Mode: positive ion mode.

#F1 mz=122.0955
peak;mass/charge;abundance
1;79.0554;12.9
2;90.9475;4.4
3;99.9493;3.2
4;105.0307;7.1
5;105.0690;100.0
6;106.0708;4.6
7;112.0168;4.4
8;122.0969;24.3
Composition C8H12N+; not identified further. Class: Benzene and substituted derivatives. (p = 1.00). Retention time: 164 s.
Fragment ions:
- 122.0969 C8H12N+ precursor
- 105.0690 C8H9+ loss of NH3
- 79.0554 C6H7+ loss of C2H5N

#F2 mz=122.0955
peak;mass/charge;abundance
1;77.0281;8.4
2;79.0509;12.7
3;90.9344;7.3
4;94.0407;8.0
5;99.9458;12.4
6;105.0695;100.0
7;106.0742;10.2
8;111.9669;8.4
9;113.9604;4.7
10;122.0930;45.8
Composition C8H12N+; not identified further. Class: Benzene and substituted derivatives. (p = 0.98). Retention time: 166 s.
Fragment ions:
- 105.0695 C8H9+ loss of NH3

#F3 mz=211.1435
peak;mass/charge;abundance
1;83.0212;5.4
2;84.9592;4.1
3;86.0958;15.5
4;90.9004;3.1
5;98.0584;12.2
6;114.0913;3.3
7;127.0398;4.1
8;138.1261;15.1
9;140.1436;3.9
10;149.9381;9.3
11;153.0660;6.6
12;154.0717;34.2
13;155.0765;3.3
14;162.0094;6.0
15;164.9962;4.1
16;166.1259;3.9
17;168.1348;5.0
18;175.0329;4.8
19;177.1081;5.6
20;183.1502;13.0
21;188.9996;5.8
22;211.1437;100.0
Cyclo(proline-leucine), CC(C)CC1NC(=O)C2CCCN2C1=O or a close isomer (C11H18N2O2, [M+H]+). Class: Carboxylic acids and derivatives. (p = 0.95). Retention time: 169 s.
Possible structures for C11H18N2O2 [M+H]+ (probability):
- Cyclo(proline-leucine), CC(C)CC1NC(=O)C2CCCN2C1=O 44%
- none of these 56%
Fragment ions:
- 211.1437 C11H19N2O2+ precursor
- 183.1502 C10H19N2O+ loss of CO
- 153.0660 C7H9N2O2+ loss of C4H10
- 140.1436 C9H18N+ loss of C2HNO2
- 138.1261 C9H16N+ loss of C2H3NO2
- 114.0913 C6H12NO+ loss of C5H7NO
- 98.0584 C5H8NO+
- 86.0958 C5H12N+

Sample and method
Source given for the study: Escherichia coli
Acquired on: maXis 4G
Run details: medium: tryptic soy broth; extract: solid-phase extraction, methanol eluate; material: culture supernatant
Project: AMG Bloom Attack
